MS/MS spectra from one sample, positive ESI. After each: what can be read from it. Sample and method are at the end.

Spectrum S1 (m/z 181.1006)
m/z 146.063 = 100.00% <C6H12NOS+ loss of H2O + NH3> / 164.074 = 78.56% <C6H14NO2S+ loss of NH3> / 181.101 = 21.33% <precursor> / 145.079 = 20.69% <C6H13N2S+ loss of 2 H2O> / 96.995 = 10.92% / 120.048 = 10.33% <C4H10NOS+ loss of C2H7NO> / 138.058 = 5.77% <C4H12NO2S+ loss of C2H5N> / 163.090 = 5.49% <C6H15N2OS+ loss of H2O> / 111.968 = 2.36% / 115.006 = 1.16% / 129.979 = 1.15% / 122.027 = 1.00%
-> C6H17N2O2S+; most likely C6H16N2O2S as [M+H]+. No structure assigned. Observed at 0.5 min.

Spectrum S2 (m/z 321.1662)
m/z 321.168 = 100.00% <precursor> / 303.156 = 22.72% <C13H23N2O6+ loss of H2O> / 289.140 = 18.80% <C12H21N2O6+ loss of CH4O> / 134.060 = 13.40% <C8H8NO+ loss of C5H17NO6> / 194.081 = 10.90% <C10H12NO3+ loss of C3H13NO4> / 285.147 = 8.36% / 110.061 = 6.93% <C6H8NO+> / 152.071 = 6.91% <C8H10NO2+ loss of C5H15NO5> / 135.044 = 6.75% <C8H7O2+ loss of C5H18N2O5> / 219.135 = 6.09% <C9H19N2O4+ loss of C4H6O3> / 271.128 = 5.97% / 128.071 = 5.57% <C6H10NO2+ loss of C7H15NO5> / 235.108 = 5.29% <C12H15N2O3+ loss of CH10O4> / 124.076 = 5.22% <C7H10NO+ loss of C6H15NO6> / 168.066 = 5.18% <C8H10NO3+ loss of C5H15NO4> / 138.055 = 5.17% <C7H8NO2+ loss of C6H17NO5> / 98.060 = 5.15% <C5H8NO+> / 167.071 = 5.12% <C9H11O3+ loss of C4H14N2O4> / 262.128 = 5.08% <C11H20NO6+ loss of C2H5NO> / 253.119 = 5.00% <C12H17N2O4+ loss of CH8O3> / 217.069 = 4.87% / 88.076 = 4.75% <C4H10NO+> / 193.098 = 4.64% <C10H13N2O2+ loss of C3H12O5> / 304.140 = 4.58% <C13H22NO7+ loss of NH3> / 126.895 = 4.55% / 180.065 = 4.45% / 82.065 = 4.42% <C5H8N+> / 109.065 = 4.38% <C7H9O+>
-> C13H25N2O7+; most likely C13H24N2O7 as [M+H]+. No structure assigned. Observed at 0.7 min.

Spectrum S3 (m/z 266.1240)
m/z 248.113 = 100.00% <C10H18NO6+ loss of H2O> / 234.097 = 69.09% <C9H16NO6+ loss of CH4O> / 230.102 = 40.90% <C10H16NO5+ loss of 2 H2O> / 266.120 = 39.64% / 103.039 = 37.60% <C4H7O3+ loss of C6H13NO4> / 97.028 = 29.19% <C5H5O2+ loss of C5H15NO5> / 216.088 = 27.68% <C9H14NO5+ loss of CH6O2> / 212.091 = 18.52% <C10H14NO4+ loss of 3 H2O> / 156.065 = 18.15% <C7H10NO3+ loss of C3H10O4> / 170.081 = 16.87% <C8H12NO3+ loss of C2H8O4> / 128.070 = 16.10% <C6H10NO2+ loss of C4H10O5> / 146.081 = 15.79% <C6H12NO3+ loss of C4H8O4> / 198.076 = 14.10% <C9H12NO4+ loss of CH8O3> / 144.065 = 13.95% <C6H10NO3+ loss of C4H10O4> / 126.055 = 13.27% <C6H8NO2+ loss of C4H12O5> / 152.071 = 12.96% <C8H10NO2+ loss of C2H10O5> / 166.866 = 12.95% / 114.055 = 12.74% <C5H8NO2+ loss of C5H12O5> / 111.044 = 12.48% <C6H7O2+ loss of C4H13NO5> / 129.054 = 12.40% <C6H9O3+ loss of C4H11NO4> / 177.115 = 12.25% / 75.044 = 11.92% <C3H7O2+ loss of C7H13NO5> / 139.039 = 11.78% <C7H7O3+ loss of C3H13NO4> / 135.044 = 11.37% <C8H7O2+ loss of C2H13NO5> / 134.060 = 11.31% <C8H8NO+ loss of C2H12O6> / 110.060 = 10.48% <C6H8NO+ loss of C4H12O6> / 124.076 = 10.41% <C7H10NO+ loss of C3H10O6> / 142.050 = 10.29% <C6H8NO3+ loss of C4H12O4>
-> C10H20NO7+; most likely C10H19NO7 as [M+H]+. No structure assigned. Observed at 0.7 min.

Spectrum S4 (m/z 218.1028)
m/z 138.055 = 100.00% <C7H8NO2+ loss of C2H8O3> / 126.055 = 42.60% <C6H8NO2+ loss of C3H8O3> / 84.045 = 25.88% <C4H6NO+ loss of C5H10O4> / 98.060 = 19.74% <C5H8NO+ loss of C4H8O4> / 140.071 = 19.24% <C7H10NO2+ loss of C2H6O3> / 168.066 = 19.23% <C8H10NO3+ loss of CH6O2> / 96.044 = 14.31% <C5H6NO+ loss of C4H10O4> / 158.081 = 12.74% <C7H12NO3+ loss of C2H4O2> / 218.102 = 12.11% <precursor> / 182.081 = 9.80% <C9H12NO3+ loss of 2 H2O> / 144.066 = 9.05% <C6H10NO3+ loss of C3H6O2> / 200.092 = 8.81% <C9H14NO4+ loss of H2O> / 111.044 = 8.06% <C6H7O2+ loss of C3H9NO3> / 114.055 = 6.68% <C5H8NO2+ loss of C4H8O3> / 141.055 = 6.67% <C7H9O3+ loss of C2H7NO2> / 97.029 = 6.26% <C5H5O2+ loss of C4H11NO3> / 99.044 = 5.11% <C5H7O2+ loss of C4H9NO3> / 109.029 = 4.84% <C6H5O2+ loss of C3H11NO3> / 85.029 = 4.66% <C4H5O2+ loss of C5H11NO3> / 153.938 = 4.43% / 156.066 = 4.04% <C7H10NO3+ loss of C2H6O2> / 150.055 = 3.95% / 112.076 = 3.86% / 128.071 = 3.65% / 113.060 = 3.44% / 86.060 = 3.42% / 110.060 = 3.27% / 186.076 = 3.14%
-> The ion is C9H16NO5+. Observed at 0.8 min.

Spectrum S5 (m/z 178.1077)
m/z 146.081 = 100.00% <C6H12NO3+ loss of CH4O> / 178.108 = 55.37% <precursor> / 84.045 = 50.49% <C4H6NO+ loss of C3H10O3> / 160.097 = 44.65% <C7H14NO3+ loss of H2O> / 118.086 = 27.51% <C5H12NO2+ loss of C2H4O2> / 128.071 = 21.40% <C6H10NO2+ loss of CH6O2> / 98.060 = 19.30% <C5H8NO+ loss of C2H8O3> / 86.060 = 14.73% <C4H8NO+ loss of C3H8O3> / 100.076 = 14.26% <C5H10NO+ loss of C2H6O3> / 104.071 = 11.02% <C4H10NO2+ loss of C3H6O2> / 102.055 = 9.47% <C4H8NO2+ loss of C3H8O2> / 110.060 = 9.33% <C6H8NO+ loss of CH8O3> / 85.029 = 9.01% <C4H5O2+ loss of C3H11NO2> / 83.049 = 7.79% <C5H7O+ loss of C2H9NO3> / 142.086 = 7.20% <C7H12NO2+ loss of 2 H2O> / 135.031 = 7.10% / 119.049 = 6.49% / 87.044 = 6.02% <C4H7O2+ loss of C3H9NO2> / 88.039 = 5.22% <C3H6NO2+ loss of C4H10O2> / 82.065 = 4.67% <C5H8N+ loss of C2H8O4> / 126.026 = 4.50% / 116.071 = 4.29% <C5H10NO2+ loss of C2H6O2> / 118.881 = 4.17% / 99.045 = 4.06% <C5H7O2+ loss of C2H9NO2> / 114.056 = 3.98% / 111.045 = 3.35% / 150.092 = 3.25% / 88.076 = 3.24%
-> C7H16NO4+; most likely C7H15NO4 as [M+H]+. No structure assigned. Likely class: Organooxygen compounds. Observed at 0.8 min.

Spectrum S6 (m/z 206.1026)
m/z 128.071 = 100.00% <C6H10NO2+ loss of C2H6O3> / 174.113 = 98.10% / 170.081 = 96.08% <C8H12NO3+ loss of 2 H2O> / 111.044 = 58.12% <C6H7O2+ loss of C2H9NO3> / 126.055 = 40.28% <C6H8NO2+ loss of C2H8O3> / 88.076 = 39.83% <C4H10NO+ loss of C4H6O4> / 118.086 = 35.05% <C5H12NO2+ loss of C3H4O3> / 188.092 = 32.91% <C8H14NO4+ loss of H2O> / 84.045 = 31.27% <C4H6NO+ loss of C4H10O4> / 99.044 = 28.75% <C5H7O2+ loss of C3H9NO3> / 156.102 = 27.60% / 98.060 = 26.90% <C5H8NO+ loss of C3H8O4> / 132.102 = 26.38% <C6H14NO2+ loss of C2H2O3> / 112.076 = 25.91% <C6H10NO+ loss of C2H6O4> / 188.128 = 24.97% / 85.029 = 24.66% <C4H5O2+ loss of C4H11NO3> / 83.049 = 24.45% <C5H7O+ loss of C3H9NO4> / 116.071 = 23.75% <C5H10NO2+ loss of C3H6O3> / 86.060 = 18.80% <C4H8NO+ loss of C4H8O4> / 110.060 = 18.64% <C6H8NO+ loss of C2H8O4> / 100.076 = 17.09% <C5H10NO+ loss of C3H6O4> / 146.081 = 15.59% <C6H12NO3+ loss of C2H4O2> / 114.055 = 15.46% <C5H8NO2+ loss of C3H8O3> / 98.097 = 14.48% <C6H12N+ loss of C2H4O5> / 152.071 = 13.47% <C8H10NO2+ loss of 3 H2O> / 97.029 = 13.21% <C5H5O2+ loss of C3H11NO3> / 156.066 = 12.45% <C7H10NO3+ loss of CH6O2> / 142.087 = 11.94% <C7H12NO2+ loss of CH2O2 + H2O>
-> The ion is C8H16NO5+. Observed at 0.8 min.

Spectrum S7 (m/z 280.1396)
m/z 280.140 = 100.00% <precursor> / 262.129 = 75.39% <C11H20NO6+ loss of H2O> / 248.113 = 50.88% <C10H18NO6+ loss of CH4O> / 244.119 = 29.57% <C11H18NO5+ loss of 2 H2O> / 212.092 = 20.59% <C10H14NO4+ loss of CH8O3> / 230.103 = 19.74% <C10H16NO5+ loss of CH6O2> / 220.061 = 17.94% / 134.060 = 16.16% <C8H8NO+ loss of C3H14O6> / 152.071 = 11.54% <C8H10NO2+ loss of C3H12O5> / 111.044 = 10.17% <C6H7O2+ loss of C5H15NO5> / 194.083 = 9.48% / 126.055 = 9.47% <C6H8NO2+ loss of C5H14O5> / 219.057 = 9.17% / 160.097 = 9.05% <C7H14NO3+ loss of C4H8O4> / 125.060 = 9.02% <C7H9O2+ loss of C4H13NO5> / 82.065 = 8.54% <C5H8N+ loss of C6H14O7> / 127.039 = 8.39% <C6H7O3+ loss of C5H15NO4> / 226.108 = 8.04% <C11H16NO4+ loss of 3 H2O> / 139.039 = 7.76% <C7H7O3+ loss of C4H15NO4> / 110.060 = 7.65% <C6H8NO+ loss of C5H14O6> / 124.076 = 6.83% <C7H10NO+ loss of C4H12O6> / 86.060 = 6.67% <C4H8NO+ loss of C7H14O6> / 83.050 = 6.62% <C5H7O+ loss of C6H15NO6> / 167.071 = 6.40% <C9H11O3+ loss of C2H11NO4> / 142.087 = 6.19% <C7H12NO2+ loss of C4H10O5> / 184.097 = 5.92% <C9H14NO3+ loss of C2H8O4> / 155.034 = 5.74% / 169.050 = 5.73% <C8H9O4+ loss of C3H13NO3>
-> C11H22NO7+; most likely C11H21NO7 as [M+H]+. No structure assigned. Observed at 0.8 min.

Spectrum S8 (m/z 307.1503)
m/z 307.152 = 100.00% <precursor> / 289.141 = 32.20% <C12H21N2O6+ loss of H2O> / 271.129 = 28.44% <C12H19N2O5+ loss of 2 H2O> / 194.081 = 14.90% <C10H12NO3+ loss of C2H11NO4> / 253.118 = 14.21% <C12H17N2O4+ loss of 3 H2O> / 235.108 = 14.05% <C12H15N2O3+ loss of H8O4> / 193.098 = 13.43% <C10H13N2O2+ loss of C2H10O5> / 212.073 = 11.27% / 134.060 = 10.51% <C8H8NO+ loss of C4H15NO6> / 275.124 = 9.88% <C11H19N2O6+ loss of CH4O> / 152.072 = 8.88% <C8H10NO2+ loss of C4H13NO5> / 142.939 = 7.59% / 187.109 = 7.56% / 135.044 = 7.17% <C8H7O2+ loss of C4H16N2O5> / 180.066 = 7.14% <C9H10NO3+ loss of C3H13NO4> / 170.062 = 7.03% / 212.093 = 6.76% <C10H14NO4+ loss of C2H9NO3> / 203.082 = 6.67% <C11H11N2O2+ loss of CH12O5> / 138.055 = 6.29% <C7H8NO2+ loss of C5H15NO5> / 168.066 = 5.81% <C8H10NO3+ loss of C4H13NO4> / 221.093 = 5.69% <C11H13N2O3+ loss of CH10O4> / 126.055 = 5.63% <C6H8NO2+ loss of C6H15NO5> / 125.071 = 5.51% <C6H9N2O+ loss of C6H14O6> / 187.058 = 4.94% / 82.066 = 4.73% <C5H8N+> / 230.104 = 4.61% / 110.060 = 4.40% <C6H8NO+ loss of C6H15NO6> / 262.109 = 4.32%
-> C12H23N2O7+; most likely C12H22N2O7 as [M+H]+. No structure assigned. Observed at 0.8 min.

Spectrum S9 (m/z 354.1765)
m/z 176.092 = 100.00% <C7H14NO4+ loss of C7H14O5> / 354.178 = 35.91% <precursor> / 86.060 = 30.37% <C4H8NO+> / 160.097 = 21.74% <C7H14NO3+ loss of C7H14O6> / 110.060 = 20.68% <C6H8NO+> / 158.082 = 14.49% <C7H12NO3+ loss of C7H16O6> / 98.060 = 11.64% <C5H8NO+> / 146.081 = 10.37% <C6H12NO3+> / 85.029 = 9.95% <C4H5O2+> / 97.029 = 9.65% <C5H5O2+> / 322.151 = 8.91% <C13H24NO8+ loss of CH4O> / 140.071 = 8.86% <C7H10NO2+> / 336.166 = 8.64% <C14H26NO8+ loss of H2O> / 190.107 = 8.32% <C8H16NO4+ loss of C6H12O5> / 84.045 = 8.01% <C4H6NO+> / 111.044 = 7.69% <C6H7O2+> / 99.044 = 6.45% <C5H7O2+> / 87.044 = 6.33% <C4H7O2+> / 101.060 = 5.74% <C5H9O2+> / 128.071 = 5.48% <C6H10NO2+> / 190.071 = 5.02% <C7H12NO5+ loss of C7H16O4> / 126.055 = 4.78% <C6H8NO2+> / 134.081 = 4.53% <C5H12NO3+> / 88.076 = 4.47% <C4H10NO+> / 211.060 = 4.47% / 96.044 = 4.43% <C5H6NO+> / 116.071 = 4.40% <C5H10NO2+> / 162.077 = 4.29% <C6H12NO4+ loss of C8H16O5>
-> The ion is C14H28NO9+. Likely class: Organooxygen compounds. Observed at 0.9 min.

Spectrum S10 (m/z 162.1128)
m/z 130.087 = 100.00% <C6H12NO2+ loss of CH4O> / 112.076 = 20.30% <C6H10NO+ loss of CH6O2> / 162.113 = 18.12% <precursor> / 84.081 = 13.07% <C5H10N+ loss of C2H6O3> / 84.960 = 5.16% / 113.060 = 4.06% <C6H9O2+ loss of CH7NO> / 82.065 = 3.92% / 102.055 = 3.72% / 94.065 = 2.87% / 95.049 = 2.77% / 85.065 = 2.32% / 144.102 = 2.12% / 88.076 = 2.12% / 102.970 = 1.58% / 88.040 = 1.44% / 83.049 = 1.19%
-> The ion is C7H16NO3+. Observed at 0.9 min.

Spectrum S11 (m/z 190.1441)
m/z 132.102 = 100.00% <C6H14NO2+ loss of C3H6O> / 88.076 = 32.47% <C4H10NO+ loss of C5H10O2> / 190.144 = 20.13% <precursor> / 158.118 = 6.76% <C8H16NO2+ loss of CH4O> / 114.092 = 3.34% / 116.071 = 3.34% / 84.081 = 3.22% / 112.076 = 3.15% / 97.029 = 2.13% / 172.097 = 1.87% / 98.060 = 1.82% / 84.045 = 1.78% / 140.071 = 1.50% / 98.024 = 1.49% / 144.102 = 1.47% / 126.055 = 1.42% / 100.076 = 1.41% / 86.060 = 1.36% / 154.050 = 1.29% / 158.082 = 1.23% / 83.049 = 1.22% / 130.086 = 1.19% / 112.039 = 1.18% / 85.029 = 1.12% / 113.060 = 1.01%
-> C9H20NO3+; most likely C9H19NO3 as [M+H]+. No structure assigned. Likely class: Organooxygen compounds. Observed at 0.9 min.
Candidates for C9H19NO3 [M+H]+, with the chance of each: 4-[bis(2-hydroxyethyl)amino]pentan-2-one, CC(=O)CC(C)N(CCO)CCO, p=0.06 | 4-(dimethylamino)-6-methoxy-2-methyloxan-3-ol, COC1CC(N(C)C)C(O)C(C)O1, p=0.05 | other, p=0.89

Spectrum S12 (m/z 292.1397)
m/z 292.141 = 100.00% <precursor> / 116.071 = 47.71% <C5H10NO2+ loss of C7H12O5> / 274.129 = 43.09% <C12H20NO6+ loss of H2O> / 130.087 = 26.39% <C6H12NO2+ loss of C6H10O5> / 260.112 = 12.35% / 87.044 = 10.58% <C4H7O2+> / 98.060 = 9.68% <C5H8NO+ loss of C7H14O6> / 242.102 = 9.49% <C11H16NO5+ loss of CH6O2> / 224.093 = 8.88% <C11H14NO4+ loss of CH8O3> / 139.040 = 7.94% <C7H7O3+ loss of C5H15NO4> / 256.119 = 7.40% <C12H18NO5+ loss of 2 H2O> / 94.065 = 7.10% <C6H8N+ loss of C6H14O7> / 126.055 = 7.08% <C6H8NO2+ loss of C6H14O5> / 95.049 = 6.73% <C6H7O+ loss of C6H15NO6> / 146.082 = 6.32% <C6H12NO3+ loss of C6H10O4> / 200.092 = 5.93% <C9H14NO4+ loss of C3H8O3> / 169.051 = 5.85% / 84.045 = 5.75% <C4H6NO+> / 164.071 = 5.75% <C9H10NO2+ loss of C3H12O5> / 148.097 = 5.71% <C6H14NO3+ loss of C6H8O4> / 181.050 = 5.64% <C9H9O4+ loss of C3H13NO3> / 190.108 = 5.62% <C8H16NO4+ loss of C4H6O3> / 112.076 = 5.60% <C6H10NO+ loss of C6H12O6> / 131.071 = 5.47% <C6H11O3+ loss of C6H11NO4> / 121.029 = 5.42% <C7H5O2+ loss of C5H17NO5> / 210.113 = 5.37% <C11H16NO3+ loss of CH6O4> / 104.071 = 5.35% <C4H10NO2+ loss of C8H12O5> / 88.076 = 5.26% <C4H10NO+>
-> The ion is C12H22NO7+. Observed at 1.0 min.

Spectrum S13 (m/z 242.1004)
m/z 242.100 = 100.00% <precursor> / 201.074 = 13.49% <C7H14NaO5+ loss of C2H3N> / 210.074 = 3.70% <C8H13NNaO4+ loss of CH4O> / 192.063 = 2.14% / 224.089 = 1.63% / 182.118 = 1.35% / 224.128 = 1.20% / 164.071 = 0.88% <C9H10NO2+ loss of H7NaO3> / 168.102 = 0.79% <C9H14NO2+ loss of H3NaO3> / 124.076 = 0.69% <C7H10NO+ loss of C2H7NaO4> / 84.081 = 0.65% <C5H10N+ loss of C4H7NaO5> / 182.081 = 0.64% <C9H12NO3+ loss of H5NaO2> / 196.060 = 0.64% / 196.096 = 0.63% / 183.113 = 0.57% / 178.086 = 0.54% / 142.086 = 0.51%
-> C9H17NNaO5+; most likely C9H17NO5 as [M+Na]+. No structure assigned. Likely class: Organooxygen compounds. This ion alone may not settle the call. Observed at 1.1 min.

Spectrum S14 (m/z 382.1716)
m/z 138.055 = 100.00% <C7H8NO2+> / 204.087 = 55.71% <C8H14NO5+ loss of C7H14O5> / 186.077 = 46.04% <C8H12NO4+ loss of C7H16O6> / 126.055 = 39.55% <C6H8NO2+> / 144.066 = 36.38% <C6H10NO3+> / 168.066 = 33.42% <C8H10NO3+> / 98.060 = 10.86% <C5H8NO+> / 111.044 = 10.71% <C6H7O2+> / 84.045 = 8.50% <C4H6NO+> / 190.108 = 8.21% <C8H16NO4+ loss of C7H12O6> / 96.045 = 7.61% <C5H6NO+> / 88.076 = 6.24% <C4H10NO+> / 160.097 = 5.57% <C7H14NO3+> / 97.029 = 4.82% <C5H5O2+> / 99.044 = 4.53% <C5H7O2+> / 178.108 = 4.51% <C7H16NO4+> / 110.060 = 4.43% <C6H8NO+> / 170.082 = 3.87% / 132.102 = 3.83% / 174.113 = 3.81% / 100.076 = 3.54% / 127.039 = 3.49% / 332.135 = 3.47% / 140.071 = 3.39% / 188.128 = 3.23% / 81.034 = 3.22% / 116.071 = 3.08% / 142.087 = 2.97%
-> C15H28NO10+; most likely C15H27NO10 as [M+H]+. No structure assigned. Likely class: Organooxygen compounds. Observed at 1.1 min.

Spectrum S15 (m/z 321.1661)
m/z 289.140 = 100.00% <C12H21N2O6+ loss of CH4O> / 271.129 = 81.15% <C12H19N2O5+ loss of CH6O2> / 235.108 = 56.69% <C12H15N2O3+ loss of CH10O4> / 194.082 = 56.64% <C10H12NO3+ loss of C3H13NO4> / 253.120 = 55.57% <C12H17N2O4+ loss of CH8O3> / 134.060 = 46.48% <C8H8NO+ loss of C5H17NO6> / 193.098 = 45.36% <C10H13N2O2+ loss of C3H12O5> / 303.158 = 30.52% / 152.071 = 29.00% <C8H10NO2+ loss of C5H15NO5> / 135.044 = 24.93% <C8H7O2+ loss of C5H18N2O5> / 212.092 = 23.25% <C10H14NO4+ loss of C3H11NO3> / 168.066 = 22.84% <C8H10NO3+ loss of C5H15NO4> / 138.055 = 20.65% <C7H8NO2+ loss of C6H17NO5> / 128.071 = 20.29% <C6H10NO2+ loss of C7H15NO5> / 125.071 = 19.60% <C6H9N2O+ loss of C7H16O6> / 111.044 = 17.58% <C6H7O2+> / 110.060 = 16.96% <C6H8NO+> / 126.055 = 16.82% <C6H8NO2+ loss of C7H17NO5> / 167.082 = 16.25% <C8H11N2O2+ loss of C5H14O5> / 83.049 = 15.21% <C5H7O+> / 203.082 = 15.09% <C11H11N2O2+ loss of C2H14O5> / 195.065 = 14.90% <C10H11O4+ loss of C3H14N2O3> / 177.067 = 14.44% / 162.055 = 13.81% <C9H8NO2+ loss of C4H17NO5> / 304.139 = 13.15% <C13H22NO7+ loss of NH3> / 176.071 = 13.13% <C10H10NO2+ loss of C3H15NO5> / 303.098 = 12.96% / 98.060 = 12.76% <C5H8NO+>
-> C13H25N2O7+; most likely C13H24N2O7 as [M+H]+. No structure assigned. Observed at 1.1 min.

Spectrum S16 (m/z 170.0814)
m/z 128.071 = 100.00% <C6H10NO2+ loss of C2H2O> / 111.044 = 78.71% <C6H7O2+ loss of C2H5NO> / 83.049 = 34.57% <C5H7O+ loss of C3H5NO2> / 110.060 = 24.46% <C6H8NO+ loss of C2H4O2> / 82.065 = 16.54% <C5H8N+ loss of C3H4O3> / 170.082 = 15.36% <precursor> / 84.045 = 15.27% <C4H6NO+ loss of C4H6O2> / 152.071 = 14.44% <C8H10NO2+ loss of H2O> / 124.076 = 9.67% <C7H10NO+ loss of CH2O2> / 86.060 = 9.63% <C4H8NO+ loss of C4H4O2> / 98.060 = 9.33% <C5H8NO+ loss of C3H4O2> / 110.097 = 8.33% / 136.039 = 6.62% <C7H6NO2+ loss of CH6O> / 100.076 = 6.36% <C5H10NO+ loss of C3H2O2> / 138.091 = 6.08% / 96.045 = 5.83% <C5H6NO+ loss of C3H6O2> / 129.066 = 5.82% / 126.055 = 5.66% <C6H8NO2+ loss of C2H4O> / 127.034 = 5.40% / 152.144 = 4.96% / 138.055 = 4.00% <C7H8NO2+ loss of CH4O> / 84.081 = 3.03% / 146.996 = 2.61% / 146.982 = 2.34% / 125.060 = 2.19% / 140.071 = 2.18% / 111.020 = 2.14% / 128.986 = 1.76%
-> The ion is C8H12NO3+. May be an in-source fragment. Observed at 1.5 min.

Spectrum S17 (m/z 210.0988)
m/z 210.098 = 100.00% <precursor> / 195.075 = 17.85% <C7H9N5O2+•> / 99.044 = 3.65% <C5H7O2+ loss of C3H5N5> / 126.066 = 3.36% <C5H8N3O+ loss of C3H4N2O> / 192.101 = 3.05% / 85.029 = 2.90% <C4H5O2+ loss of C4H7N5> / 87.044 = 2.83% <C4H7O2+ loss of C4H5N5> / 154.062 = 1.92% <C6H8N3O2+ loss of C2H4N2> / 83.049 = 1.85% <C5H7O+ loss of C3H5N5O> / 143.071 = 1.85% / 192.137 = 1.77% / 161.081 = 1.63% / 101.060 = 1.52% <C5H9O2+ loss of C3H3N5> / 150.091 = 1.52% / 129.055 = 1.26% / 164.070 = 0.97% / 150.055 = 0.92% / 192.065 = 0.91% / 164.143 = 0.88% / 111.044 = 0.87% / 115.075 = 0.84% / 182.081 = 0.80% / 178.086 = 0.77% / 160.076 = 0.75% / 174.092 = 0.73% / 136.112 = 0.72% / 164.107 = 0.70% / 85.065 = 0.68%
-> C8H12N5O2+; most likely C8H11N5O2 as [M+H]+. No structure assigned. Observed at 1.7 min.

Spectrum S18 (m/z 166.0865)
m/z 166.086 = 100.00% <precursor> / 151.063 = 14.69% <C8H9NO2+•> / 138.091 = 13.75% <C8H12NO+ loss of CO> / 148.112 = 10.57% / 122.060 = 6.16% <C7H8NO+ loss of C2H4O> / 123.068 = 6.08% <C7H9NO+•> / 120.044 = 5.88% <C7H6NO+ loss of C2H6O> / 148.076 = 5.52% <C9H10NO+ loss of H2O> / 120.081 = 5.17% <C8H10N+ loss of CH2O2> / 124.076 = 4.31% <C7H10NO+ loss of C2H2O> / 134.060 = 4.31% <C8H8NO+ loss of CH4O> / 138.055 = 3.71% <C7H8NO2+ loss of C2H4> / 149.082 = 3.16% / 106.065 = 2.93% <C7H8N+ loss of C2H4O2> / 102.022 = 2.02% / 124.087 = 1.81% / 149.060 = 1.78% <C9H9O2+ loss of NH3> / 108.044 = 1.75% <C6H6NO+ loss of C3H6O> / 140.071 = 1.63% <C7H10NO2+ loss of C2H2> / 121.065 = 1.38% <C8H9O+ loss of CH3NO> / 149.071 = 1.19% / 96.081 = 1.06% <C6H10N+ loss of C3H2O2> / 142.968 = 0.99% / 93.070 = 0.98% <C7H9+ loss of C2H3NO2> / 136.076 = 0.98% <C8H10NO+ loss of CH2O> / 110.060 = 0.97% <C6H8NO+ loss of C3H4O> / 95.085 = 0.91% <C7H11+ loss of C2HNO2> / 94.065 = 0.90% <C6H8N+ loss of C3H4O2>
-> The ion is C9H12NO2+. Observed at 2.1 min.

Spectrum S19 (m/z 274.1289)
m/z 88.076 = 100.00% <C4H10NO+ loss of C8H10O5> / 256.116 = 40.83% / 167.034 = 24.50% / 84.045 = 19.93% <C4H6NO+ loss of C8H14O5> / 139.039 = 16.44% <C7H7O3+ loss of C5H13NO3> / 183.065 = 16.38% <C9H11O4+ loss of C3H9NO2> / 224.092 = 9.82% <C11H14NO4+ loss of CH6O2> / 151.039 = 9.22% / 206.081 = 9.04% <C11H12NO3+ loss of CH8O3> / 179.071 = 8.08% <C10H11O3+ loss of C2H9NO3> / 197.081 = 7.98% <C10H13O4+ loss of C2H7NO2> / 242.103 = 6.98% <C11H16NO5+ loss of CH4O> / 200.128 = 6.95% <C10H18NO3+ loss of C2H2O3> / 210.077 = 6.76% <C10H12NO4+ loss of C2H8O2> / 238.108 = 6.11% <C12H16NO4+ loss of 2 H2O> / 214.108 = 5.57% <C10H16NO4+ loss of C2H4O2> / 95.049 = 5.07% <C6H7O+ loss of C6H13NO5> / 165.055 = 5.03% <C9H9O3+ loss of C3H11NO3> / 193.086 = 4.90% <C11H13O3+ loss of CH7NO3> / 228.140 = 4.90% / 164.070 = 4.89% <C9H10NO2+ loss of C3H10O4> / 221.082 = 4.88% <C12H13O4+ loss of 2 H2O + NH3> / 142.086 = 4.77% <C7H12NO2+ loss of C5H8O4> / 230.095 = 4.72% / 86.097 = 4.50% <C5H12N+ loss of C7H8O6> / 256.157 = 4.33% / 164.107 = 4.16% <C10H14NO+ loss of C2H6O5> / 196.097 = 4.08% <C10H14NO3+ loss of C2H6O3>
-> The ion is C12H20NO6+. Observed at 2.3 min.

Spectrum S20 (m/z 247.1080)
m/z 247.108 = 100.00% <precursor> / 229.098 = 46.75% <C13H13N2O2+ loss of H2O> / 229.133 = 7.32% / 201.103 = 6.44% <C12H13N2O+ loss of CH2O2> / 174.079 = 5.85% <C10H10N2O+•> / 229.065 = 3.87% / 154.087 = 2.35% <C8H12NO2+ loss of C5H3NO> / 203.118 = 1.85% / 205.075 = 1.84% / 86.097 = 1.68% / 173.048 = 1.47% / 219.113 = 1.36% / 187.087 = 1.34% / 202.123 = 1.26% / 134.081 = 1.22% / 95.049 = 1.15% / 159.092 = 1.06% / 175.087 = 1.01% / 111.044 = 1.00% / 130.087 = 0.98% / 83.049 = 0.98% / 169.050 = 0.96% / 145.101 = 0.95% / 230.120 = 0.91% / 230.155 = 0.88% / 127.039 = 0.88% / 97.065 = 0.81% / 139.040 = 0.81%
-> The ion is C13H15N2O3+. Observed at 2.4 min.

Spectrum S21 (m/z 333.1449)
m/z 333.145 = 100.00% <precursor> / 315.134 = 37.40% <C17H19N2O4+ loss of H2O> / 301.118 = 16.48% <C16H17N2O4+ loss of CH4O> / 283.108 = 11.69% <C16H15N2O3+ loss of CH6O2> / 255.113 = 8.11% <C15H15N2O2+ loss of C2H6O3> / 241.099 = 4.85% / 287.138 = 4.04% / 227.119 = 3.50% <C14H15N2O+ loss of C3H6O4> / 229.098 = 3.50% <C13H13N2O2+ loss of C4H8O3> / 228.089 = 3.50% / 288.160 = 3.08% / 315.168 = 2.80% / 315.098 = 2.64% / 257.130 = 2.42% <C15H17N2O2+ loss of C2H4O3> / 273.124 = 2.27% <C15H17N2O3+ loss of C2H4O2> / 213.102 = 1.90% <C13H13N2O+ loss of C4H8O4> / 242.105 = 1.75% / 289.154 = 1.56% <C16H21N2O3+ loss of CO2> / 289.116 = 1.17% / 124.075 = 1.03% / 271.144 = 1.03% / 271.107 = 1.03% / 83.049 = 1.01% / 95.049 = 1.00% / 109.065 = 1.00% / 151.076 = 1.00% / 241.122 = 0.93% / 243.115 = 0.89%
-> The ion is C17H21N2O5+. Observed at 2.8 min.

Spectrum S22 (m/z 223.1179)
m/z 117.055 = 100.00% <C5H9O3+ loss of C4H10O3> / 155.070 = 10.12% <C8H11O3+ loss of CH8O3> / 205.134 = 8.58% / 87.044 = 8.07% <C4H7O2+ loss of C5H12O4> / 89.060 = 7.07% <C4H9O2+ loss of C5H10O4> / 127.076 = 6.41% <C7H11O2+ loss of C2H8O4> / 95.049 = 5.65% <C6H7O+ loss of C3H12O5> / 141.055 = 5.36% <C7H9O3+ loss of C2H10O3> / 163.097 = 4.01% <C7H15O4+ loss of C2H4O2> / 205.104 = 3.88% / 191.093 = 3.00% / 99.044 = 2.98% / 113.060 = 2.85% / 149.023 = 2.74% / 103.039 = 2.57% / 75.044 = 2.49% / 131.070 = 2.21% / 178.087 = 2.20% / 206.081 = 2.03% / 150.092 = 1.91% / 135.081 = 1.87% / 103.076 = 1.75% / 127.039 = 1.68% / 163.076 = 1.61% / 153.102 = 1.57% / 177.091 = 1.28% / 163.112 = 1.24% / 165.066 = 1.22%
-> C9H19O6+; most likely C9H18O6 as [M+H]+. No structure assigned. Observed at 2.8 min.

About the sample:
Source given for the study: environmental samples
Instrument: Q Exactive
Study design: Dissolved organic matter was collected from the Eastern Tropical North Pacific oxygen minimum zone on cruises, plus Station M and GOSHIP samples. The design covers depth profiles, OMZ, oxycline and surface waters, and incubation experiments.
Extract: solid phase extraction (PPL), methanol
Method: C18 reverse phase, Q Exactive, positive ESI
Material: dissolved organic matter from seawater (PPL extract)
Project: Lab ETNP 2017 and 2018
Accession: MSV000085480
